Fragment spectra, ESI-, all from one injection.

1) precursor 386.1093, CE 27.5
59.014 10 C2H3O2-
69.034 2
71.014 8 C3H3O2-
72.993 2
75.009 9 C2H3O3-
85.029 15 C4H5O2-
87.008 2
89.024 2
92.050 33 C6H6N-
95.014 6 C5H3O2-
99.009 9 C4H3O3-
113.024 17 C5H5O3-
117.019 2
136.040 79 C7H6NO2-
231.051 3
249.061 48 C9H13O8-
364.928 2
386.109 100 precursor
Assignment: Ion formula C16H20NO10-; adduct and structure open.

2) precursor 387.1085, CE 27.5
59.014 10 C2H3O2-
68.998 3
95.016 1
96.009 2
108.022 8
123.009 2
123.045 14 C7H7O2-
134.037 22 C8H6O2-•
137.024 5 C7H5O3-
149.061 17 C9H9O2-
150.032 5
151.040 1
177.056 2
178.027 57 C9H6O4-•
189.056 2
193.051 100 C10H9O4-
263.056 3
387.109 47 precursor
Assignment: Ion formula C20H19O8-; adduct and structure open. Likely class: Cinnamic acids and derivatives.

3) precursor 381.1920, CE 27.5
59.014 2
69.034 1
126.108 1
137.097 1
216.805 1
245.191 2 C17H25O-
255.176 1
263.201 1
273.186 1
275.202 1
289.178 1
335.189 1
337.202 48 C19H29O5- (loss of CO2)
338.248 1
381.192 100 precursor
Assignment: Ion formula C20H29O7-; adduct and structure open.

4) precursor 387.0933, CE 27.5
59.014 7 C2H3O2-
71.014 3
75.009 2
85.030 3
89.024 2
93.034 20 C6H5O-
99.009 2
113.024 4
137.024 100 C7H5O3-
249.061 16 C9H13O8-
387.093 21 precursor
Assignment: Ion C16H19O11-, likely [M-H]- of C16H20O11; structure open. Likely class: Organooxygen compounds.

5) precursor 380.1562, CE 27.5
59.014 6 C2H3O2-
71.014 23 C3H3O2-
71.050 2
85.029 1
88.040 26 C3H6NO2-
89.024 6 C3H5O3-
101.024 9 C4H5O3-
113.024 4 C5H5O3-
119.035 2
128.072 2
146.082 81 C6H12NO3-
161.046 2
218.104 5 C9H16NO5-
308.135 4 C12H22NO8- (loss of C3H4O2)
380.156 100 precursor
Assignment: Ion formula C15H26NO10-; adduct and structure open. Likely class: Fatty Acyls.

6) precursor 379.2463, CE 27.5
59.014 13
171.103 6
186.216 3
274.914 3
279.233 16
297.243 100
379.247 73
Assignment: Not annotated.

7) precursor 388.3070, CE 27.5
59.014 68 C2H3O2-
60.017 4
70.030 31 C3H4NO-
195.139 1
239.238 14 C16H31O-
266.249 2
280.264 11 C18H34NO-
296.258 2
328.286 100 C19H38NO3- (loss of C2H4O2)
Assignment: Ion formula C21H42NO5-; adduct and structure open.

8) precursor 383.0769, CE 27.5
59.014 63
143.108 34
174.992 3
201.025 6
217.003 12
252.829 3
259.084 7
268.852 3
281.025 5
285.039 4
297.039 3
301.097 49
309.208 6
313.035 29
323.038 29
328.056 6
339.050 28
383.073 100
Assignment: No confident match or formula.

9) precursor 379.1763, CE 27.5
59.014 2 C2H3O2-
60.017 1
150.031 1
184.170 1
221.155 2 C14H21O2-
273.186 1 C18H25O2-
307.192 3 C18H27O4- (loss of C2O3)
317.175 8 C19H25O4- (loss of CH2O3)
335.186 9 C19H27O5- (loss of CO2)
361.166 2 C20H25O6- (loss of H2O)
379.177 100 precursor
Assignment: Ion C20H27O7-, likely [M-H]- of C20H28O7; structure open.
Candidates for C20H28O7 [M-H]-, with the chance of each: CC12CCCC3(C)C1C(CC(C)(O)C31CCC3(COC(=O)C3O)O1)OC2=O (in silico), p=0.07 | CC1COC2C(O)C34C5CC(C(C)(C)C)C36CCOC6OC4(C(=O)O5)C12O, p=0.06 | none of these, p=0.87

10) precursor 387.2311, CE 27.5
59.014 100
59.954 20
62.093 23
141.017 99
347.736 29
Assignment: No annotation.

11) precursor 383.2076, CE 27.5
59.014 9 C2H3O2-
61.988 1
73.029 3 C3H5O2-
123.081 8 C8H11O-
149.097 4 C10H13O-
205.124 8 C13H17O2-
261.186 1 C17H25O2-
267.175 3 C19H23O-
269.154 1
273.186 6 C18H25O2-
285.186 24 C19H25O2- (loss of CH6O5)
291.195 5 C18H27O3- (loss of C2H4O4)
301.180 4 C19H25O3- (loss of CH6O4)
303.197 3 C19H27O3- (loss of CH4O4)
321.207 3 C19H29O4- (loss of CH2O3)
339.217 1 C19H31O5- (loss of CO2)
365.196 4 C20H29O6- (loss of H2O)
383.207 100 precursor
Assignment: Ion formula C20H31O7-; adduct and structure open.

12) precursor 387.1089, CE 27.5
59.014 3
117.035 1
119.050 100 C8H7O-
138.032 3
139.004 1
145.029 20 C9H5O2-
153.056 2
163.040 92 C9H7O3-
178.027 3
180.043 4
193.014 8 C9H5O5-
193.050 5 C10H9O4-
196.039 1
208.038 17 C10H8O5-•
211.061 9 C10H11O5-
223.061 7 C11H11O5-
241.072 13 C11H13O6-
387.109 88 precursor
Assignment: Ion C20H19O8-, likely [M-H]- of C20H20O8; structure open.

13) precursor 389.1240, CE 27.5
123.045 25 C7H7O2-
150.032 36 C8H6O3-•
165.055 76 C9H9O3-
177.019 15 C9H5O4-
178.027 42 C9H6O4-•
180.043 16 C9H8O4-•
193.050 38 C10H9O4-
195.066 75 C10H11O4-
269.082 16 C16H13O4-
299.056 17 C16H11O6- (loss of C4H10O2)
311.058 21 C17H11O6- (loss of C3H10O2)
314.080 36 C17H14O6-•
326.079 19 C18H14O6-•
329.102 30 C18H17O6- (loss of C2H4O2)
341.101 25
359.114 41 C19H19O7- (loss of CH2O)
371.113 62 C20H19O7- (loss of H2O)
389.124 100 precursor
Assignment: Ion formula C20H21O8-; adduct and structure open.

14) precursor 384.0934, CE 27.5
59.014 3
71.014 2
89.024 2
101.024 3
113.024 2
134.025 9 C7H4NO2-
135.031 5
150.056 9 C8H8NO2-
160.040 11 C9H6NO2-
162.019 100
176.035 2
222.041 27 C10H8NO5-
264.051 5 C12H10NO6-
276.053 2
294.062 6 C13H12NO7- (loss of C3H6O3)
324.072 4
341.109 3
384.094 2 precursor
Assignment: Ion C16H18NO10-, likely [M-H]- of C16H19NO10; structure open.
Candidates for C16H19NO10 [M-H]-, with the chance of each: Zeanoside C, O=C(O)CC1(O)C(=O)Nc2c(OC3OC(CO)C(O)C(O)C3O)cccc21, p=0.24 | O=C(O)CC1(O)C(=O)Nc2ccc(OC3OC(CO)C(O)C(O)C3O)cc21, p=0.09 | none of these, p=0.67

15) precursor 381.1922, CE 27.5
59.014 8 C2H3O2-
63.962 3
87.045 2 C4H7O2-
99.045 1
113.061 3 C6H9O2-
137.097 1
273.187 6 C18H25O2-
275.166 1
291.196 2 C18H27O3- (loss of C2H2O4)
299.203 2
303.163 1
317.213 4
319.191 10 C19H27O4- (loss of CH2O3)
335.187 33 C19H27O5- (loss of CH2O2)
335.227 1
337.202 5 C19H29O5- (loss of CO2)
363.182 32 C20H27O6- (loss of H2O)
381.192 100 precursor
Assignment: Ion formula C20H29O7-; adduct and structure open.

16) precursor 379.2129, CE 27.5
59.014 100 C2H3O2-
87.900 1
207.161 1
223.043 1
245.156 2
273.187 4
289.181 1
301.181 2
317.175 5 C19H25O4- (loss of C2H6O2)
319.191 20 C19H27O4- (loss of C2H4O2)
Assignment: Ion formula C21H31O6-; adduct and structure open.

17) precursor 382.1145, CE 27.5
59.014 10 C2H3O2-
61.031 1
71.014 8 C3H3O2-
75.009 13 C2H3O3-
87.009 14 C3H3O3-
89.024 5 C3H5O3-
101.024 3
113.024 2
132.045 21 C8H6NO-
158.061 95 C10H8NO-
174.056 3
202.051 33 C11H8NO3-
220.062 10 C11H10NO4-
237.063 6 C8H13O8-
249.062 6 C9H13O8-
276.170 1
382.115 100 precursor
Assignment: Ion C17H20NO9-, likely [M-H]- of C17H21NO9; structure open.
Candidates for C17H21NO9 [M-H]-, with the chance of each: O=C(O)C(Cc1c[nH]c2ccc(O)cc12)OC1OC(CO)C(O)C(O)C1O (in silico), p=0.09 | O=C(O)C(CC1C(=O)Nc2ccccc21)OC1OC(CO)C(O)C(O)C1O (in silico), p=0.03 | none of these, p=0.88

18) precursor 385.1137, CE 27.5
59.014 29 C2H3O2-
71.014 26 C3H3O2-
75.009 13 C2H3O3-
85.029 33 C4H5O2-
87.009 11 C3H3O3-
89.024 14 C3H5O3-
91.055 12 C7H7-
95.014 4
99.009 13 C4H3O3-
113.024 52 C5H5O3-
117.035 6 C8H5O-
135.045 3
164.048 6
190.027 23 C10H6O4-•
205.051 40 C11H9O4-
223.061 9 C11H11O5-
267.072 100 C9H15O9-
385.113 93 precursor
Assignment: Ion C17H21O10-, likely [M-H]- of C17H22O10; structure open.

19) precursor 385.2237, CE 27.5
59.014 2
91.040 2
167.144 2
223.208 3
249.187 7 C16H25O2-
267.197 100 C16H27O3-
275.166 9 C17H23O3-
293.176 46 C17H25O4- (loss of C3H8O3)
311.187 4 C17H27O5- (loss of C3H6O2)
367.212 4 C20H31O6- (loss of H2O)
385.223 71 precursor
Assignment: Ion C20H33O7-, likely [M-H]- of C20H34O7; structure open.

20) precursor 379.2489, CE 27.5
59.014 100 C2H3O2-
74.101 1
96.960 2
211.134 8 C12H19O3-
251.180 13 C19H23-
253.196 10 C19H25-
283.208 2
319.228 74 C20H31O3- (loss of C2H4O2)
342.148 1
349.317 1
379.254 9
Assignment: Ion formula C22H35O5-; adduct and structure open.

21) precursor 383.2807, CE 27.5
51.007 2
59.014 71 C2H3O2-
187.134 100 C10H19O3-
188.964 2
213.150 23 C12H21O3-
280.924 2
301.217 24 C20H29O2- (loss of C2H10O3)
Assignment: Ion formula C22H39O5-; adduct and structure open.

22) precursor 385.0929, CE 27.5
59.014 6
109.029 25 C6H5O2-
136.016 2
145.029 5 C9H5O2-
146.037 10 C9H6O2-•
151.040 5
174.033 7
189.056 7 C11H9O3-
233.045 4
239.071 4 C15H11O3-
250.063 2
267.066 100 C16H11O4-
281.081 3
282.089 62 C17H14O4-•
297.113 84 C18H17O4- (loss of C2O4)
326.079 2
341.102 11
385.091 11 precursor
Assignment: Dehydrodiferulic dilactone, C20H18O8, [M-H]-, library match (level 2). SMILES COc1cc(C2OC(=O)C3C(c4ccc(O)c(OC)c4)OC(=O)C23)ccc1O.

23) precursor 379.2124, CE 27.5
59.014 100 C2H3O2-
259.170 3
317.177 2
319.192 7 C19H27O4- (loss of C2H4O2)
335.185 1
Assignment: Ion C21H31O6-, likely [M-H]- of C21H32O6; structure open.

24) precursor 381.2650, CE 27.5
170.059 1
233.191 1
251.202 4 C16H27O2-
277.181 94 C17H25O3-
279.196 28 C17H27O3-
295.191 100 C17H27O4- (loss of C5H10O)
363.254 22 C22H35O4- (loss of H2O)
381.265 21 precursor
Assignment: Ion C22H37O5-, likely [M-H]- of C22H38O5; structure open. Likely class: Fatty Acyls.

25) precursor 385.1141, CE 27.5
59.014 16 C2H3O2-
71.014 17 C3H3O2-
72.993 2
75.009 15 C2H3O3-
85.029 26 C4H5O2-
87.009 7 C3H3O3-
89.024 7 C3H5O3-
91.055 44 C7H7-
95.014 6 C5H3O2-
99.009 8 C4H3O3-
103.003 2
113.024 41 C5H5O3-
117.020 2
121.029 15 C7H5O2-
135.045 9 C8H7O2-
249.062 29 C9H13O8-
267.072 71 C9H15O9-
385.114 100 precursor
Assignment: Ion C17H21O10-, likely [M-H]- of C17H22O10; structure open.
Candidates for C17H22O10 [M-H]-, with the chance of each: O=C(Cc1ccccc1)OCC(O)COC1OC(C(=O)O)C(O)C(O)C1O (in silico), p=0.12 | O=C(Cc1ccccc1)OCC(CO)OC1OC(C(=O)O)C(O)C(O)C1O (in silico), p=0.03 | none of these, p=0.85

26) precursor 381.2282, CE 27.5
59.014 100 C2H3O2-
217.002 5
293.213 3
381.224 1 precursor
Assignment: Ion formula C21H33O6-; adduct and structure open.

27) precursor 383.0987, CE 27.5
59.014 10 C2H3O2-
71.014 5 C3H3O2-
73.030 2
85.030 6 C4H5O2-
87.009 2
89.024 5 C3H5O3-
101.024 7 C4H5O3-
109.029 4 C6H5O2-
117.035 2
127.040 4 C6H7O3-
134.037 52 C8H6O2-•
149.060 10 C9H9O2-
178.027 4
189.041 9 C7H9O6-
193.051 100 C10H9O4-
207.051 7 C7H11O7-
323.170 7
383.099 37 precursor
Assignment: Ion C17H19O10-, likely [M-H]- of C17H20O10; structure open. Likely class: Cinnamic acids and derivatives.

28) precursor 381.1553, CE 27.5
58.006 15
59.014 8 C2H3O2-
71.014 4 C3H3O2-
73.029 11 C3H5O2-
87.045 1 C4H7O2-
116.928 2
197.133 2 C15H17-
201.129 2 C14H17O-
233.154 1 C15H21O2-
235.169 1
239.144 6 C17H19O-
257.155 8 C17H21O2-
273.149 5 C17H21O3-
275.165 9 C17H23O3-
293.145 2
293.175 29 C17H25O4- (loss of C2O4)
337.167 7 C18H25O6- (loss of CO2)
381.155 100 precursor
Assignment: Ion C19H25O8-, likely [M-H]- of C19H26O8; structure open. Likely class: Prenol lipids.

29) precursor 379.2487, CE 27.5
59.014 100 C2H3O2-
217.003 1
220.996 1
297.153 7
319.227 8 C20H31O3- (loss of C2H4O2)
379.248 4 precursor
Assignment: Ion C22H35O5-, likely [M-H]- of C22H36O5; structure open.
Candidates for C22H36O5 [M-H]-, with the chance of each: CC(=O)OC1C(O)C(C)=C(CCC(C)CC(=O)O)C2(C)CCCC(C)(C)C12, p=0.49 | none of these, p=0.51

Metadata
Species named by the depositors: Oryza sativa
Acquired on: Q Exactive
Project: Reference metabolome of Oryza sativa, several tissues, redundant spectra removed
